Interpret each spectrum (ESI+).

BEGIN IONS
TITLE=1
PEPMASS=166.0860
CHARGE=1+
120.0802 100 C8H10N+ (CH2O2 lost)
131.0489 5 C9H7O+ (H2O + NH3 lost)
142.9661 4
149.0593 2
166.0853 31 C9H12NO2+ (precursor)
END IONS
Composition C9H12NO2+; not identified further. Class: Carboxylic acids and derivatives. Estimated probability 1.00. It comes off at 1.4 min.

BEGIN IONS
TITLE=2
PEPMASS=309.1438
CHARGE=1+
218.0800 1 C12H12NO3+ (C3H9NO2 lost)
219.1105 1
220.0950 1 C12H14NO3+ (C3H7NO2 lost)
235.1082 2
245.1263 1 C14H17N2O2+ (CH2O2 + H2O lost)
246.1114 1 C14H16NO3+ (CH5NO2 lost)
247.1424 1 C14H19N2O2+ (CH2O3 lost)
248.0912 1 C13H14NO4+ (C2H7NO lost)
249.0861 1 C12H13N2O4+ (C3H8O lost)
249.1243 2
253.0821 1
263.1037 4
263.1387 4 C14H19N2O3+ (CH2O2 lost)
264.1222 2 C14H18NO4+ (CH3NO lost)
265.1182 1
265.1531 1 C14H21N2O3+ (CO2 lost)
273.0836 1
273.1225 1 C15H17N2O3+ (2 H2O lost)
274.1063 1 C15H16NO4+ (H2O + NH3 lost)
277.0814 1
277.1186 2
281.1136 2
281.1497 1
291.0977 6
291.1328 14 C15H19N2O4+ (H2O lost)
291.1692 1
292.1183 3
309.1445 100 C15H21N2O5+ (precursor)
END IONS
Composition C15H21N2O5+; not identified further. Estimated probability 1.00. It comes off at 2.1 min.

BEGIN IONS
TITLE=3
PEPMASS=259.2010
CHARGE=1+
114.0909 13 C6H12NO+
129.0906 4 C7H13O2+
146.1172 25 C7H16NO2+
227.1749 5 C12H23N2O2+ (CH4O lost)
241.1907 3
242.1745 78 C13H24NO3+ (NH3 lost)
259.2010 100 C13H27N2O3+ (precursor)
END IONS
C13H27N2O3+; most likely C13H26N2O3 as [M+H]+. No structure assigned. Class: Fatty Acyls. Estimated probability 1.00. It comes off at 3.0 min.
Ranked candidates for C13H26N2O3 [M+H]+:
- methyl 6-(6-aminohexanoylamino)hexanoate, COC(=O)CCCCCNC(=O)CCCCCN (in silico), p=0.21
- none of these, p=0.79

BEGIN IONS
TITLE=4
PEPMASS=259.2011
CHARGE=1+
114.0909 15 C6H12NO+
129.0906 5 C7H13O2+
146.1171 25 C7H16NO2+
227.1749 5 C12H23N2O2+ (CH4O lost)
241.1907 3
242.1744 78 C13H24NO3+ (NH3 lost)
243.1777 4
259.2008 100 C13H27N2O3+ (precursor)
END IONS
C13H27N2O3+; most likely C13H26N2O3 as [M+H]+. No structure assigned. Class: Fatty Acyls. Estimated probability 1.00. It comes off at 3.0 min.
Ranked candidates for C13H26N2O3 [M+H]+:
- methyl 6-(6-aminohexanoylamino)hexanoate, COC(=O)CCCCCNC(=O)CCCCCN (in silico), p=0.21
- none of these, p=0.79

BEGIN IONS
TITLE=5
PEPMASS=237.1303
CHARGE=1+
69.0694 5 C5H9+
111.1163 24 C8H15+
125.0050 3 C6H5OS+
139.0208 69 C7H7OS+ (C7H14 lost)
167.0520 18 C9H11OS+ (C5H10 lost)
177.0905 2
209.0958 3
237.1295 100 C14H21OS+ (precursor)
END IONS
Composition C14H21OS+; not identified further. Estimated probability 1.00. It comes off at 3.6 min.

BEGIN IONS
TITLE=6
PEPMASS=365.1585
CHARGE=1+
213.1260 6 C15H17O+
217.0857 6 C13H13O3+
217.1210 6 C14H17O2+
227.1063 9 C15H15O2+
231.1006 10 C14H15O3+
231.1368 6 C15H19O2+
241.1214 10 C16H17O2+
243.1013 5 C15H15O3+
243.1373 5 C16H19O2+
245.1165 13 C15H17O3+
259.0941 7
259.1317 16 C16H19O3+
269.1162 10 C17H17O3+ (C2H8O4 lost)
273.1096 11
273.1476 9 C17H21O3+ (C2H4O4 lost)
283.1319 5 C18H19O3+ (CH6O4 lost)
287.0912 5
287.1265 22 C17H19O4+ (C2H6O3 lost)
291.1175 7
301.1423 16 C18H21O4+ (CH2O2 + H2O lost)
305.1035 6
305.1382 20
315.1213 10 C18H19O5+ (CH6O2 lost)
319.1533 20 C18H23O5+ (CH2O2 lost)
329.1376 9 C19H21O5+ (2 H2O lost)
333.1351 15
347.1484 21
365.1563 100 C19H25O7+ (precursor)
END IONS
C19H25O7+; most likely C19H24O7 as [M+H]+. No structure assigned. Estimated probability 0.95. It comes off at 5.6 min.

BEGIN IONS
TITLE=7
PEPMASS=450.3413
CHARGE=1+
72.0439 24 C3H6NO+
84.0439 5 C4H6NO+
85.0279 5 C4H5O2+
89.0590 3
100.0750 3
111.0435 3
128.0701 7 C6H10NO2+
146.0805 100 C6H12NO3+
147.0847 3
151.0955 6 C6H15O4+
END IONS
Composition C23H48NO7+; not identified further. Class: Organooxygen compounds. Estimated probability 0.93. It comes off at 8.2 min.

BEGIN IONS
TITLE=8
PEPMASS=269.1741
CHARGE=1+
109.1007 5 C8H13+
135.0800 6 C9H11O+
137.0956 5 C9H13O+
139.0749 4 C8H11O2+
149.1320 4 C11H17+
151.1477 6 C11H19+
167.1425 3
175.1477 4
191.1426 7 C13H19O+ (C2H6O3 lost)
193.1582 10 C13H21O+ (C2H4O3 lost)
195.1373 100 C12H19O2+ (C3H6O2 lost)
213.1112 2
237.1478 5 C14H21O3+ (CH4O lost)
269.1745 7 C15H25O4+ (precursor)
END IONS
Composition C15H25O4+; not identified further. Estimated probability 1.00. It comes off at 8.8 min.

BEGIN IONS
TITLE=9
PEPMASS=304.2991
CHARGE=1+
91.0537 6 C7H7+
212.2366 11 C14H30N+ (C7H8 lost)
213.2399 1
304.2989 100 C21H38N+ (precursor)
END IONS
Benzododecinium, CCCCCCCCCCCC[N+](C)(C)Cc1ccccc1 or a close isomer (C21H38N, [M]+). Class: Benzene and substituted derivatives. Estimated probability 0.96. It comes off at 8.8 min.
Ranked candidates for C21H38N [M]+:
- Benzododecinium, CCCCCCCCCCCC[N+](C)(C)Cc1ccccc1, p=0.96
- none of these, p=0.04

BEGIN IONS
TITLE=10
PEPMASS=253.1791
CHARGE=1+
141.0542 21 C7H9O3+
179.1061 6 C11H15O2+ (C4H10O lost)
197.1165 100 C11H17O3+ (C4H8 lost)
253.1792 10 C15H25O3+ (precursor)
END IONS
C15H25O3+; most likely C15H24O3 as [M+H]+. No structure assigned. Estimated probability 0.98. It comes off at 9.0 min.

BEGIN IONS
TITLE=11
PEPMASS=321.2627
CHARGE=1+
57.0694 5 C4H9+
69.0694 2
71.0850 24 C5H11+
73.0642 3
85.1006 21 C6H13+
89.0591 100
90.0623 4
107.0696 13 C4H11O3+
130.0857 3
133.0853 52
134.0887 3
151.0958 11 C6H15O4+
177.1114 8
195.1219 21 C8H19O5+
321.2594 3 C17H37O5+ (precursor)
END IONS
C17H37O5+; most likely C17H36O5 as [M+H]+. No structure assigned. Class: Organooxygen compounds. Estimated probability 0.98. It comes off at 9.1 min.
Ranked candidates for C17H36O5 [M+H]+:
- 2-[2-[2-(2-nonoxyethoxy)ethoxy]ethoxy]ethanol, CCCCCCCCCOCCOCCOCCOCCO, p=0.49
- 2-[2-[2-[2-(7-methyloctoxy)ethoxy]ethoxy]ethoxy]ethanol, CC(C)CCCCCCOCCOCCOCCOCCO, p=0.04
- 2-[2-[2-[2-(2-methyloctoxy)ethoxy]ethoxy]ethoxy]ethanol, CCCCCCC(C)COCCOCCOCCOCCO, p=0.04
- 2-[2-[2-[2-(3-methyloctoxy)ethoxy]ethoxy]ethoxy]ethanol, CCCCCC(C)CCOCCOCCOCCOCCO, p=0.04
- 2-[2-[2-[2-(6-methyloctoxy)ethoxy]ethoxy]ethoxy]ethanol, CCC(C)CCCCCOCCOCCOCCOCCO, p=0.03
- none of these, p=0.36

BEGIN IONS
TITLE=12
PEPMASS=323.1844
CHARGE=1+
209.1534 2
263.1084 2
263.1415 3
263.1628 34 C16H23O3+ (C2H4O2 lost)
281.1541 2
291.1581 100 C17H23O4+ (CH4O lost)
323.1879 15
END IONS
C18H27O5+; most likely C18H26O5 as [M+H]+. No structure assigned. Estimated probability 0.95. It comes off at 9.3 min.

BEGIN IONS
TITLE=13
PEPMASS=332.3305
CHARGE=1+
58.0648 1 C3H8N+
91.0538 6 C7H7+
119.0852 1 C9H11+
240.2681 13 C16H34N+ (C7H8 lost)
241.2715 2
332.3304 100 C23H42N+ (precursor)
END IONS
Composition C23H42N+; not identified further. Class: Benzene and substituted derivatives. Estimated probability 1.00. It comes off at 9.3 min.

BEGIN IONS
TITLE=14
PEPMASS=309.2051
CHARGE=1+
85.0279 20 C4H5O2+
115.0384 40 C5H7O3+
121.1004 2
133.1006 4
161.0957 3
165.0540 8 C9H9O3+
175.1110 9 C12H15O+
179.1061 4 C11H15O2+
193.1216 15 C12H17O2+
197.0800 4 C10H13O4+
203.1059 8
221.1164 100 C13H17O3+ (C5H12O lost)
239.1260 3
249.1839 5 C16H25O2+ (C2H4O2 lost)
253.1425 66 C14H21O4+ (C4H8 lost)
277.1788 7 C17H25O3+ (CH4O lost)
291.1365 3
309.2078 14 C18H29O4+ (precursor)
END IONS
Composition C18H29O4+; not identified further. Estimated probability 0.99. It comes off at 9.4 min.

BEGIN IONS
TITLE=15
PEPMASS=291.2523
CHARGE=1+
57.0702 8 C4H9+
71.0851 20 C5H11+
85.1008 29 C6H13+
89.0593 100
107.0698 13 C4H11O3+
130.0860 5
133.0856 25
151.0961 35 C6H15O4+
259.1686 3
END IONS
C16H35O4+; most likely C16H34O4 as [M+H]+. No structure assigned. Class: Organooxygen compounds. Estimated probability 0.98. It comes off at 9.5 min.
Ranked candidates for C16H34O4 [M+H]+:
- 2-[2-(2-decoxyethoxy)ethoxy]ethanol, CCCCCCCCCCOCCOCCOCCO, p=0.30
- 2-[2-[2-(8-methylnonoxy)ethoxy]ethoxy]ethanol, CC(C)CCCCCCCOCCOCCOCCO, p=0.16
- 2-[2-[2-(7-methylnonoxy)ethoxy]ethoxy]ethanol, CCC(C)CCCCCCOCCOCCOCCO, p=0.06
- 2-[2-[2-(3-methylnonoxy)ethoxy]ethoxy]ethanol, CCCCCCC(C)CCOCCOCCOCCO, p=0.06
- none of these, p=0.42

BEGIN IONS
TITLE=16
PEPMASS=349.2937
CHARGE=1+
57.0673 2
57.0701 12 C4H9+
71.0850 21 C5H11+
73.0642 2
83.0850 2
85.1006 31 C6H13+
89.0590 100
90.0623 4
97.1005 4
99.1162 4
107.0696 12 C4H11O3+
130.0856 4
133.0853 62
134.0886 3
151.0958 12 C6H15O4+
177.1113 9
195.1218 26 C8H19O5+
END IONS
C19H41O5+; most likely C19H40O5 as [M+H]+. No structure assigned. Class: Organooxygen compounds. Estimated probability 0.98. It comes off at 9.8 min.
Ranked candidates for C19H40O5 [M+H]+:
- 2-[2-[2-(2-undecoxyethoxy)ethoxy]ethoxy]ethanol, CCCCCCCCCCCOCCOCCOCCOCCO, p=0.30
- 2-[2-[2-[2-(3-methyldecoxy)ethoxy]ethoxy]ethoxy]ethanol, CCCCCCCC(C)CCOCCOCCOCCOCCO, p=0.06
- 2-[2-[2-[2-(2-methyldecoxy)ethoxy]ethoxy]ethoxy]ethanol, CCCCCCCCC(C)COCCOCCOCCOCCO, p=0.05
- 2-[2-[2-[2-(9-methyldecoxy)ethoxy]ethoxy]ethoxy]ethanol, CC(C)CCCCCCCCOCCOCCOCCOCCO, p=0.04
- 2-[2-[2-[2-(4-methyldecoxy)ethoxy]ethoxy]ethoxy]ethanol, CCCCCCC(C)CCCOCCOCCOCCOCCO, p=0.03
- none of these, p=0.52

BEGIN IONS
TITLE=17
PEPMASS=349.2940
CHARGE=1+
57.0695 10 C4H9+
71.0851 17 C5H11+
73.0643 2
85.1007 19 C6H13+
89.0592 100
90.0624 4
97.1006 3
99.1163 2
107.0697 14 C4H11O3+
130.0858 5
133.0854 56
134.0887 3
151.0959 12 C6H15O4+
177.1116 7
195.1220 23 C8H19O5+
END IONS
C19H41O5+; most likely C19H40O5 as [M+H]+. No structure assigned. Class: Organooxygen compounds. Estimated probability 0.98. It comes off at 10.0 min.
Ranked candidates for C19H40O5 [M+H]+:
- 2-[2-[2-(2-undecoxyethoxy)ethoxy]ethoxy]ethanol, CCCCCCCCCCCOCCOCCOCCOCCO, p=0.30
- 2-[2-[2-[2-(3-methyldecoxy)ethoxy]ethoxy]ethoxy]ethanol, CCCCCCCC(C)CCOCCOCCOCCOCCO, p=0.06
- 2-[2-[2-[2-(2-methyldecoxy)ethoxy]ethoxy]ethoxy]ethanol, CCCCCCCCC(C)COCCOCCOCCOCCO, p=0.05
- 2-[2-[2-[2-(9-methyldecoxy)ethoxy]ethoxy]ethoxy]ethanol, CC(C)CCCCCCCCOCCOCCOCCOCCO, p=0.04
- 2-[2-[2-[2-(4-methyldecoxy)ethoxy]ethoxy]ethoxy]ethanol, CCCCCCC(C)CCCOCCOCCOCCOCCO, p=0.03
- none of these, p=0.52

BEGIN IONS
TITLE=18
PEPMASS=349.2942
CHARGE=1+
57.0695 9 C4H9+
71.0851 16 C5H11+
73.0645 2
85.1007 19 C6H13+
89.0592 100
90.0626 2
97.1007 2
107.0698 14 C4H11O3+
130.0859 5
133.0855 60
134.0888 2
151.0961 12 C6H15O4+
177.1117 9
195.1222 27 C8H19O5+
END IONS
C19H41O5+; most likely C19H40O5 as [M+H]+. No structure assigned. Class: Organooxygen compounds. Estimated probability 0.98. It comes off at 10.0 min.
Ranked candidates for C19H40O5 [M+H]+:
- 2-[2-[2-(2-undecoxyethoxy)ethoxy]ethoxy]ethanol, CCCCCCCCCCCOCCOCCOCCOCCO, p=0.30
- 2-[2-[2-[2-(3-methyldecoxy)ethoxy]ethoxy]ethoxy]ethanol, CCCCCCCC(C)CCOCCOCCOCCOCCO, p=0.06
- 2-[2-[2-[2-(2-methyldecoxy)ethoxy]ethoxy]ethoxy]ethanol, CCCCCCCCC(C)COCCOCCOCCOCCO, p=0.05
- 2-[2-[2-[2-(9-methyldecoxy)ethoxy]ethoxy]ethoxy]ethanol, CC(C)CCCCCCCCOCCOCCOCCOCCO, p=0.04
- 2-[2-[2-[2-(4-methyldecoxy)ethoxy]ethoxy]ethoxy]ethanol, CCCCCCC(C)CCCOCCOCCOCCOCCO, p=0.03
- none of these, p=0.52

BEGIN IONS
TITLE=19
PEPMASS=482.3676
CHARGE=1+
57.0702 5 C4H9+
59.0491 3
71.0856 9 C5H11+
73.0284 7 C3H5O2+
73.0643 3
85.1009 14 C6H13+
89.0592 42 C4H9O2+
103.0748 3
107.0703 5 C4H11O3+
117.0541 100 C5H9O3+
119.1144 3
133.0856 41 C6H13O3+
144.1608 3
155.1777 3
161.0801 11 C7H13O4+
170.8916 3
177.1115 9 C8H17O4+
185.7784 3
195.1204 3
222.7773 3
226.2163 3
227.2198 5
245.7908 3
256.8466 3
283.1733 10 C12H27O7+
283.2828 3
298.3022 3
427.0768 4
END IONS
C24H52NO8+; most likely C24H48O8 as [M+NH4]+. No structure assigned. Class: Carboxylic acids and derivatives. Estimated probability 0.93. It comes off at 10.4 min.
Ranked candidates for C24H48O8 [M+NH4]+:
- CCCCCCCCCCCOCCOCCOCCOCCOCCOCC(=O)OC (in silico), p=0.17
- none of these, p=0.83

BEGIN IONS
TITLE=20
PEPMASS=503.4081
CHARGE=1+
55.9258 12
57.0695 34 C4H9+
71.0850 53 C5H11+
74.8950 4
85.1007 69 C6H13+
103.8556 5
127.0332 5
138.1675 4
149.0228 100 C8H5O3+
153.8722 4
161.0016 5
167.0332 7 C8H7O4+
179.1237 5
191.9270 4
199.8710 4
218.8988 4
235.0098 7
286.1915 4
327.2512 14 C19H35O4+
358.8248 5
377.9757 4
426.2641 4
465.3186 10
467.3322 21
END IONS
Composition C32H55O4+; not identified further. Class: Benzene and substituted derivatives. Estimated probability 0.99. It comes off at 11.0 min.

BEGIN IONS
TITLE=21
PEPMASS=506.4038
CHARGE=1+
125.0956 3
199.1320 2
203.1266 3
215.1273 4
229.1426 100 C12H21O4+
303.1790 14
END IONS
C27H56NO7+; most likely C27H52O7 as [M+NH4]+. No structure assigned. Estimated probability 0.96. It comes off at 11.1 min.

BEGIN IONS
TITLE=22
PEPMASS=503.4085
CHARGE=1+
55.9257 4
57.0695 29 C4H9+
71.0851 61 C5H11+
85.1007 58 C6H13+
99.1164 6 C7H15+
113.1316 3
149.0229 100 C8H5O3+
167.0331 7 C8H7O4+
190.0486 2
243.1577 3
243.1941 2
283.2222 4
327.2495 2
439.3190 4
467.3284 3
471.3447 11
END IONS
Composition C32H55O4+; not identified further. Class: Benzene and substituted derivatives. Estimated probability 0.99. It comes off at 11.2 min.

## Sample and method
Source given for the study: environmental samples
Instrument: Q Exactive
Material: deep seawater dissolved organic matter
Setting: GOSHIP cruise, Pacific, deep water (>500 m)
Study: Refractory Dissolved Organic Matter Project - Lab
